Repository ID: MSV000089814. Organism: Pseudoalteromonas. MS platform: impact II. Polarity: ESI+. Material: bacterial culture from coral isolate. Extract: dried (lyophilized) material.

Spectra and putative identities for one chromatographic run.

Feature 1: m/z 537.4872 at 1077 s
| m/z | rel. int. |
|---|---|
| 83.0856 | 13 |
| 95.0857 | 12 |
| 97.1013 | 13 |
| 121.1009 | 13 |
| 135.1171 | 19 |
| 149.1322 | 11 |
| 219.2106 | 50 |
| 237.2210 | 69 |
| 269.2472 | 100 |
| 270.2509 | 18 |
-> The ion is C34H65O4+. Estimated probability 0.99.
Peaks:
  83.0856 C6H11+
  95.0857 C7H11+
  97.1013 C7H13+
  121.1009 C9H13+
  135.1171 C10H15+
  149.1322 C11H17+
  219.2106 C16H27+
  237.2210 C16H29O+
  269.2472 C17H33O2+

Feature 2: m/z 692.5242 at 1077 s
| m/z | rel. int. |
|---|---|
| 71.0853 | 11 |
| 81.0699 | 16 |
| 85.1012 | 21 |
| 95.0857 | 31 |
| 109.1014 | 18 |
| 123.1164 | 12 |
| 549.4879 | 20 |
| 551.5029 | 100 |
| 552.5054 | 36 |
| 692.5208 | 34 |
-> Fragments are those of a phosphatidylethanolamine. Mass fits PE 32:0, C37H74NO8P, as [M+H]+.
Peaks:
  71.0853 C5H11+
  81.0699 C6H9+
  85.1012 C6H13+
  95.0857 C7H11+
  109.1014 C8H13+
  123.1164 C9H15+
  549.4879 C35H65O4+
  551.5029 C35H67O4+
  692.5208 C37H75NO8P+ (precursor)

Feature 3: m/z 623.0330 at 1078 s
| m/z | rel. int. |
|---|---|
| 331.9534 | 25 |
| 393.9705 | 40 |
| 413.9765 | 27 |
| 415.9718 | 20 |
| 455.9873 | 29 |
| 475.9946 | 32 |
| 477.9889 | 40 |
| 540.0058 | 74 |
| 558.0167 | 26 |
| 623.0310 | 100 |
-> Unknown.

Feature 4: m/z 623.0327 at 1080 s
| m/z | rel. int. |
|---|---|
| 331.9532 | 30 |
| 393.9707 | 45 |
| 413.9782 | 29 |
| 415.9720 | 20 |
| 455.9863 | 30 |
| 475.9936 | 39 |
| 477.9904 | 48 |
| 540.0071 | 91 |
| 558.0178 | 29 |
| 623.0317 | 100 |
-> Unassigned.

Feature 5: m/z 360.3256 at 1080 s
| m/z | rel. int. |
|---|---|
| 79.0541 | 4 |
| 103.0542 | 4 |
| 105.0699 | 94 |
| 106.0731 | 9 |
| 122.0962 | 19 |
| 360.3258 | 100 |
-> [M+H]+, C24H41NO, CCCCCCCCCCCCCCCC(=O)NCCc1ccccc1, C16 0 N-Acyl 2-phenylethylamine [level 2] The spectrum does not place double bonds or branches.
Peaks:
  103.0542 C8H7+
  105.0699 C8H9+
  122.0962 C8H12N+
  360.3258 C24H42NO+ (precursor)

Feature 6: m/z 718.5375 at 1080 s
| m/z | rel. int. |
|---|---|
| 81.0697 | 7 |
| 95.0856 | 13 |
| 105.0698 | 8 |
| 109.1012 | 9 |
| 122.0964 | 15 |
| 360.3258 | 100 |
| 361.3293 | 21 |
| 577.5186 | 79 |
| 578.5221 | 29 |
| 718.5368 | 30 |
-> [M+H]+ of PE 34:1, C39H76NO8P (rule-based lipid annotation).
Peaks:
  81.0697 C6H9+
  95.0856 C7H11+
  105.0698 C8H9+
  109.1012 C8H13+
  122.0964 C8H12N+
  360.3258 C24H42NO+
  577.5186 C37H69O4+
  718.5368 C39H77NO8P+ (precursor)

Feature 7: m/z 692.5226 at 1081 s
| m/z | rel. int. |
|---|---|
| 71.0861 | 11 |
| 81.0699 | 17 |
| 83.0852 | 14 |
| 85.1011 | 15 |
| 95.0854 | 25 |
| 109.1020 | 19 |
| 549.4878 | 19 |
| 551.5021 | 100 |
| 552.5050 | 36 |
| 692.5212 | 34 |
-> phosphatidylethanolamine; PE 32:0; C37H74NO8P; [M+H]+.
Peaks:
  71.0861 C5H11+
  81.0699 C6H9+
  83.0852 C6H11+
  85.1011 C6H13+
  95.0854 C7H11+
  109.1020 C8H13+
  549.4878 C35H65O4+
  551.5021 C35H67O4+
  692.5212 C37H75NO8P+ (precursor)

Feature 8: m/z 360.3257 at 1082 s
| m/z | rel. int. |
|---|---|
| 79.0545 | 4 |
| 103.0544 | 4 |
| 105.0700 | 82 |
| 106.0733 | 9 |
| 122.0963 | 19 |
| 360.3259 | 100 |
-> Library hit: C16 0 N-Acyl 2-phenylethylamine; C24H41NO; [M+H]+; C(CCCCCCCCCCCC)CCC(=O)NCCc1ccccc1. Chain, branch and double-bond positions are not determined. Co-elutes with 6, which gives this ion as a fragment: possibly formed in the source.
Peaks:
  103.0544 C8H7+
  105.0700 C8H9+
  122.0963 C8H12N+
  360.3259 C24H42NO+ (precursor)

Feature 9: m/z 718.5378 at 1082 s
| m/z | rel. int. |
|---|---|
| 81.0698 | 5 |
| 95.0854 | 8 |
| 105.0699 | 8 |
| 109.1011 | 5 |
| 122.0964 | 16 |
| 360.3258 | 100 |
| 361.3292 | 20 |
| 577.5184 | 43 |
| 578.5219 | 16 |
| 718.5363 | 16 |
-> [M+H]+ of PE 34:1, C39H76NO8P (rule-based lipid annotation).
Peaks:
  81.0698 C6H9+
  95.0854 C7H11+
  105.0699 C8H9+
  109.1011 C8H13+
  122.0964 C8H12N+
  360.3258 C24H42NO+
  577.5184 C37H69O4+
  718.5363 C39H77NO8P+ (precursor)

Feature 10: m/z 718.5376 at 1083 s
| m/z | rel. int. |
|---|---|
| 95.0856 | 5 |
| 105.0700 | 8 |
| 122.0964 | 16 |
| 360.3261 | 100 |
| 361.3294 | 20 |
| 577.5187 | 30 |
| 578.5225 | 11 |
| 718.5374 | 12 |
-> [M+H]+ of PE 34:1, C39H76NO8P (rule-based lipid annotation).
Peaks:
  95.0856 C7H11+
  105.0700 C8H9+
  122.0964 C8H12N+
  360.3261 C24H42NO+
  577.5187 C37H69O4+
  718.5374 C39H77NO8P+ (precursor)

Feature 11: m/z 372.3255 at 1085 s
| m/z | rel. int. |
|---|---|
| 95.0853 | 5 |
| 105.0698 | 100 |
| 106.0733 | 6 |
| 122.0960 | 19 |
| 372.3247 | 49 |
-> Ion C25H42NO+, likely [M+H]+ of C25H41NO; structure open. Likely class: Benzene and substituted derivatives. Estimated probability 0.97.
Peaks:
  95.0853 C7H11+
  105.0698 C8H9+
  122.0960 C8H12N+
  372.3247 C25H42NO+ (precursor)

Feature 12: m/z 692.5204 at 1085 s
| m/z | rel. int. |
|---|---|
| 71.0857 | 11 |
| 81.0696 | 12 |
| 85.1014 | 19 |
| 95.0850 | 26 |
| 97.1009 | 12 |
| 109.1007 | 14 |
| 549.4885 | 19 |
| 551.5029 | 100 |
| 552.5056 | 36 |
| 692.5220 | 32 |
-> PE 32:0, C37H74NO8P, [M+H]+; phosphatidylethanolamine by its class-specific fragments.
Peaks:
  71.0857 C5H11+
  81.0696 C6H9+
  85.1014 C6H13+
  95.0850 C7H11+
  97.1009 C7H13+
  109.1007 C8H13+
  549.4885 C35H65O4+
  551.5029 C35H67O4+
  692.5220 C37H75NO8P+ (precursor)

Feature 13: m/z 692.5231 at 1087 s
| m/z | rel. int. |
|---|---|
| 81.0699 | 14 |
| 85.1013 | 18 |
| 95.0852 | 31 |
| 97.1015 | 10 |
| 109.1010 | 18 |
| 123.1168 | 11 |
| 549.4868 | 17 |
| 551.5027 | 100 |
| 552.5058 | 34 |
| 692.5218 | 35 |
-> Lipid: PE 32:0 (C37H74NO8P, [M+H]+).
Peaks:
  81.0699 C6H9+
  85.1013 C6H13+
  95.0852 C7H11+
  97.1015 C7H13+
  109.1010 C8H13+
  123.1168 C9H15+
  549.4868 C35H65O4+
  551.5027 C35H67O4+
  692.5218 C37H75NO8P+ (precursor)

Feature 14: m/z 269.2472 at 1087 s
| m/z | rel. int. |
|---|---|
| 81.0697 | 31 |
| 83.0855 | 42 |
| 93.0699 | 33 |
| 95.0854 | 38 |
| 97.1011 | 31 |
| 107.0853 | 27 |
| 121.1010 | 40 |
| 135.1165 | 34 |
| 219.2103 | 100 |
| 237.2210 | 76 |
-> The ion is C17H33O2+. Likely class: Fatty Acyls. May be an in-source fragment. Estimated probability 1.00.
Peaks:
  81.0697 C6H9+
  83.0855 C6H11+
  93.0699 C7H9+
  95.0854 C7H11+
  97.1011 C7H13+
  107.0853 C8H11+
  121.1010 C9H13+
  135.1165 C10H15+
  219.2103 C16H27+ (CH6O2 lost)
  237.2210 C16H29O+ (CH4O lost)

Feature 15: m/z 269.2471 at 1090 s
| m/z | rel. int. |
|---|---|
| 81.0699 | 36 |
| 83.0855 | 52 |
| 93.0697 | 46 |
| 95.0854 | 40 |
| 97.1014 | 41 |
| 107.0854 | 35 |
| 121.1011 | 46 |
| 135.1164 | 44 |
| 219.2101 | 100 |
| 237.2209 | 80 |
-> The ion is C17H33O2+. May be an in-source fragment. Estimated probability 1.00.
Peaks:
  81.0699 C6H9+
  83.0855 C6H11+
  93.0697 C7H9+
  95.0854 C7H11+
  97.1014 C7H13+
  107.0854 C8H11+
  121.1011 C9H13+
  135.1164 C10H15+
  219.2101 C16H27+ (CH6O2 lost)
  237.2209 C16H29O+ (CH4O lost)

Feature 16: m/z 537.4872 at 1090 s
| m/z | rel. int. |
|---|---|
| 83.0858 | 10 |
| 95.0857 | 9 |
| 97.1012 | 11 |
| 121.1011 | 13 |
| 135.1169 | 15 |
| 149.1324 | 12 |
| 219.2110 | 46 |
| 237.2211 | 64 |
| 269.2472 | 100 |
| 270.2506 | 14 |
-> The ion is C34H65O4+. Likely class: Fatty Acyls. Estimated probability 0.99.
Peaks:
  83.0858 C6H11+
  95.0857 C7H11+
  97.1012 C7H13+
  121.1011 C9H13+
  135.1169 C10H15+
  149.1324 C11H17+
  219.2110 C16H27+
  237.2211 C16H29O+
  269.2472 C17H33O2+

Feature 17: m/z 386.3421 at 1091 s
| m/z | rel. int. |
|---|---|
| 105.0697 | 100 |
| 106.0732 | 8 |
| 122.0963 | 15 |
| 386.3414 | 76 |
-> The ion is C26H44NO+. May be an in-source fragment. Estimated probability 1.00.
Peaks:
  105.0697 C8H9+
  122.0963 C8H12N+
  386.3414 C26H44NO+ (precursor)

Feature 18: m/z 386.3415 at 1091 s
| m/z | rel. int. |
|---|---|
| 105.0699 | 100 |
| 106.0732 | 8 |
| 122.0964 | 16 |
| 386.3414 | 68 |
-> The ion is C26H44NO+. May be an in-source fragment. Estimated probability 1.00.
Peaks:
  105.0699 C8H9+
  122.0964 C8H12N+
  386.3414 C26H44NO+ (precursor)

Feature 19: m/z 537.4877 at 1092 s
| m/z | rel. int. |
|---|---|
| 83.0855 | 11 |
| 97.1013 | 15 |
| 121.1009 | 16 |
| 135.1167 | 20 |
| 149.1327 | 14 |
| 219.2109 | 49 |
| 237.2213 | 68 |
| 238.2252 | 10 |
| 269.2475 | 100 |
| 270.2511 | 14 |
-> The ion is C34H65O4+. Estimated probability 0.99.
Peaks:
  83.0855 C6H11+
  97.1013 C7H13+
  121.1009 C9H13+
  135.1167 C10H15+
  149.1327 C11H17+
  219.2109 C16H27+
  237.2213 C16H29O+
  269.2475 C17H33O2+

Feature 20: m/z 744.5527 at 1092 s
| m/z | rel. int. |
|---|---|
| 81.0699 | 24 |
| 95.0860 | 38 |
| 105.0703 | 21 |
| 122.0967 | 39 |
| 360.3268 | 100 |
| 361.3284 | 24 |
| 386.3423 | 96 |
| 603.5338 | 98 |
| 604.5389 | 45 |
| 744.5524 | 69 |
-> Fragments are those of a phosphatidylethanolamine. Mass fits PE 36:2, C41H78NO8P, as [M+H]+.
Peaks:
  81.0699 C6H9+
  95.0860 C7H11+
  105.0703 C8H9+
  122.0967 C8H12N+
  360.3268 C24H42NO+
  386.3423 C26H44NO+
  603.5338 C39H71O4+
  744.5524 C41H79NO8P+ (precursor)

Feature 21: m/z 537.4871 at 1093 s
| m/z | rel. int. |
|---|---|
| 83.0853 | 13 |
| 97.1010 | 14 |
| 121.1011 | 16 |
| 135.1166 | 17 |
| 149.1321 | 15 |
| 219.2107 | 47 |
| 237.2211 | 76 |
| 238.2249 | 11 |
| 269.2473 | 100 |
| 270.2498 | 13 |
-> The ion is C34H65O4+. Estimated probability 0.99.
Peaks:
  83.0853 C6H11+
  97.1010 C7H13+
  121.1011 C9H13+
  135.1166 C10H15+
  149.1321 C11H17+
  219.2107 C16H27+
  237.2211 C16H29O+
  269.2473 C17H33O2+

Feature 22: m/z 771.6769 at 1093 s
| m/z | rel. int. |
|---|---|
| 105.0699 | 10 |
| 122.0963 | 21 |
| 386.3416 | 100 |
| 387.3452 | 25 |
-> The ion is C52H87N2O2+. Estimated probability 0.97.
Peaks:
  105.0699 C8H9+
  122.0963 C8H12N+
  386.3416 C26H44NO+

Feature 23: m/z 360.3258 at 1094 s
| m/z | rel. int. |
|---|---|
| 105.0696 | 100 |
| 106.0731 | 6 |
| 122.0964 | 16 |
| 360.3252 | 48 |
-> The ion is C24H42NO+. Likely class: Fatty Acyls. May be an in-source fragment. Estimated probability 1.00.
Peaks:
  105.0696 C8H9+
  122.0964 C8H12N+
  360.3252 C24H42NO+ (precursor)

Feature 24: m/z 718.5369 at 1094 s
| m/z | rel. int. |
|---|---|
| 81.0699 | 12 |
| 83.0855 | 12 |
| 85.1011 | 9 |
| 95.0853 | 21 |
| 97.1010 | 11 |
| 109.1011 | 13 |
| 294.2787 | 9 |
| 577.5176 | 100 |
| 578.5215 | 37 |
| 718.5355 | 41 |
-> phosphatidylethanolamine; PE 34:1; C39H76NO8P; [M+H]+. Only the total of carbons and double bonds is known.
Peaks:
  81.0699 C6H9+
  83.0855 C6H11+
  85.1011 C6H13+
  95.0853 C7H11+
  97.1010 C7H13+
  109.1011 C8H13+
  294.2787 C19H36NO+
  577.5176 C37H69O4+
  718.5355 C39H77NO8P+ (precursor)

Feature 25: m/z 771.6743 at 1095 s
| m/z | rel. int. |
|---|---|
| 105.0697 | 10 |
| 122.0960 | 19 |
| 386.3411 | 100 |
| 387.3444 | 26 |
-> The ion is C52H87N2O2+. Estimated probability 0.97.
Peaks:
  105.0697 C8H9+
  122.0960 C8H12N+
  386.3411 C26H44NO+

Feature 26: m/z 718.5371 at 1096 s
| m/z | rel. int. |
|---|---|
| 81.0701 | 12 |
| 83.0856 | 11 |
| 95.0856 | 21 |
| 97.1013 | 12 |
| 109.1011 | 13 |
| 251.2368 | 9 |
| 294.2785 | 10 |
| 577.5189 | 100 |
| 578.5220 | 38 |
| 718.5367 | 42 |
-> Level 3: PE 34:1 | C39H76NO8P | [M+H]+.
Peaks:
  81.0701 C6H9+
  83.0856 C6H11+
  95.0856 C7H11+
  97.1013 C7H13+
  109.1011 C8H13+
  251.2368 C17H31O+
  294.2785 C19H36NO+
  577.5189 C37H69O4+
  718.5367 C39H77NO8P+ (precursor)

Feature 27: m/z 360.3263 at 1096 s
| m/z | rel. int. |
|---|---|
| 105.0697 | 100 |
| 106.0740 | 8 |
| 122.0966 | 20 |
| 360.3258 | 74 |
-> The ion is C24H42NO+. May be an in-source fragment. Estimated probability 1.00.
Peaks:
  105.0697 C8H9+
  122.0966 C8H12N+
  360.3258 C24H42NO+ (precursor)

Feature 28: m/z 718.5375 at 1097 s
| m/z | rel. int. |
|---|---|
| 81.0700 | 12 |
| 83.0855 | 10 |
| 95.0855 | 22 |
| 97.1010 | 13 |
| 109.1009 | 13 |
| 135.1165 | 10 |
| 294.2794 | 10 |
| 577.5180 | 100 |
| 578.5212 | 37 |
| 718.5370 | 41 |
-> phosphatidylethanolamine; PE 34:1; C39H76NO8P; [M+H]+.
Peaks:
  81.0700 C6H9+
  83.0855 C6H11+
  95.0855 C7H11+
  97.1010 C7H13+
  109.1009 C8H13+
  135.1165 C10H15+
  294.2794 C19H36NO+
  577.5180 C37H69O4+
  718.5370 C39H77NO8P+ (precursor)

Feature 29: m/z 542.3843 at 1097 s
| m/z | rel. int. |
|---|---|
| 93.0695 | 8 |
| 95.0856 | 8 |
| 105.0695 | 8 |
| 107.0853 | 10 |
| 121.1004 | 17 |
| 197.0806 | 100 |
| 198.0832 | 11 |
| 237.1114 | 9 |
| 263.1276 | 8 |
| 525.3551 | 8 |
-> Ion formula probably C33H52NO5+. Estimated probability 0.82.
Peaks:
  93.0695 C7H9+
  95.0856 C7H11+
  105.0695 C8H9+
  107.0853 C8H11+
  121.1004 C9H13+
  197.0806 C10H13O4+
  237.1114 C13H17O4+
  263.1276 C15H19O4+
  525.3551 C33H49O5+ (NH3 lost)

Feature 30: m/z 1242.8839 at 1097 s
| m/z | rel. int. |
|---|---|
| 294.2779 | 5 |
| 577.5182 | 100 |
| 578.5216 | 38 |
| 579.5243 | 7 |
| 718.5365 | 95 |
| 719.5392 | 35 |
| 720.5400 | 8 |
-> Unknown.

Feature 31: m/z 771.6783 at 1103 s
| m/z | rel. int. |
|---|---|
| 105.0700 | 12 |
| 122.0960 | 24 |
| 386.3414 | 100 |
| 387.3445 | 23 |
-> The ion is C52H87N2O2+. Estimated probability 0.97.
Peaks:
  105.0700 C8H9+
  122.0960 C8H12N+
  386.3414 C26H44NO+

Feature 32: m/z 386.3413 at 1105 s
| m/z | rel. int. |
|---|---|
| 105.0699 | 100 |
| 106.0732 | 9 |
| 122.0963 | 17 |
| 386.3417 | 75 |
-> The ion is C26H44NO+. Estimated probability 1.00.
Peaks:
  105.0699 C8H9+
  122.0963 C8H12N+
  386.3417 C26H44NO+ (precursor)

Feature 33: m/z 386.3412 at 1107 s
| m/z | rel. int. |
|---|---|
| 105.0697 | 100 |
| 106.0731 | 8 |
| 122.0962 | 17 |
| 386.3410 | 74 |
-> The ion is C26H44NO+. Estimated probability 1.00.
Peaks:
  105.0697 C8H9+
  122.0962 C8H12N+
  386.3410 C26H44NO+ (precursor)

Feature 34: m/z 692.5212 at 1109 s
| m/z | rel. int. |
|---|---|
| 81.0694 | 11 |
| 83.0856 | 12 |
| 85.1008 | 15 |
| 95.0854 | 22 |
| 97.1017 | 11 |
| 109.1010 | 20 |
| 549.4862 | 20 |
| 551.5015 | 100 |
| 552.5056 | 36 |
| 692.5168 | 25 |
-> Level 3: PE 32:0 | C37H74NO8P | [M+H]+.
Peaks:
  81.0694 C6H9+
  83.0856 C6H11+
  85.1008 C6H13+
  95.0854 C7H11+
  97.1017 C7H13+
  109.1010 C8H13+
  549.4862 C35H65O4+
  551.5015 C35H67O4+
  692.5168 C37H75NO8P+ (precursor)

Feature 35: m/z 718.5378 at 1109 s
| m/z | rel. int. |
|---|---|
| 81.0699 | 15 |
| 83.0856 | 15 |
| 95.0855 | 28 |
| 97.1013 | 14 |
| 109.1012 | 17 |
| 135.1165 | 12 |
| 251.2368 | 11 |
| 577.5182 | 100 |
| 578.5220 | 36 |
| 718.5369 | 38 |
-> PE 34:1, C39H76NO8P, [M+H]+; phosphatidylethanolamine by its class-specific fragments.
Peaks:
  81.0699 C6H9+
  83.0856 C6H11+
  95.0855 C7H11+
  97.1013 C7H13+
  109.1012 C8H13+
  135.1165 C10H15+
  251.2368 C17H31O+
  577.5182 C37H69O4+
  718.5369 C39H77NO8P+ (precursor)

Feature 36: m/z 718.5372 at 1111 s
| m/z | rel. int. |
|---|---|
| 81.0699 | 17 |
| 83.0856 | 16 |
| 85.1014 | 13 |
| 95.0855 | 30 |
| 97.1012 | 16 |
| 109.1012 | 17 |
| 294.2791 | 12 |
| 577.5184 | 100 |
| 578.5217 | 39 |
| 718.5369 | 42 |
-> PE 34:1, C39H76NO8P, [M+H]+; phosphatidylethanolamine by its class-specific fragments. Only the total of carbons and double bonds is known.
Peaks:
  81.0699 C6H9+
  83.0856 C6H11+
  85.1014 C6H13+
  95.0855 C7H11+
  97.1012 C7H13+
  109.1012 C8H13+
  294.2791 C19H36NO+
  577.5184 C37H69O4+
  718.5369 C39H77NO8P+ (precursor)

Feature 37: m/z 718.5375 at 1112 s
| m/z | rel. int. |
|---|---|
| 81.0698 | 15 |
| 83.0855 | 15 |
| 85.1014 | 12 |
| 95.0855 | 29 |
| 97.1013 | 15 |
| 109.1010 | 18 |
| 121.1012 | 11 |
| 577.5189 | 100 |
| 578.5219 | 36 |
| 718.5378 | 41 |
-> [M+H]+ of PE 34:1, C39H76NO8P (rule-based lipid annotation).
Peaks:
  81.0698 C6H9+
  83.0855 C6H11+
  85.1014 C6H13+
  95.0855 C7H11+
  97.1013 C7H13+
  109.1010 C8H13+
  121.1012 C9H13+
  577.5189 C37H69O4+
  718.5378 C39H77NO8P+ (precursor)

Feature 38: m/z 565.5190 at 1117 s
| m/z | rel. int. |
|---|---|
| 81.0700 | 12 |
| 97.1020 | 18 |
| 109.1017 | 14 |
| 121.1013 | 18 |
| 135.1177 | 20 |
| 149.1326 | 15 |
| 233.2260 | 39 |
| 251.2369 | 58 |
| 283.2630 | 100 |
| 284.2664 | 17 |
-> The ion is C36H69O4+. Likely class: Fatty Acyls. Estimated probability 1.00.
Peaks:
  81.0700 C6H9+
  97.1020 C7H13+
  109.1017 C8H13+
  121.1013 C9H13+
  135.1177 C10H15+
  149.1326 C11H17+
  233.2260 C17H29+
  251.2369 C17H31O+
  283.2630 C18H35O2+
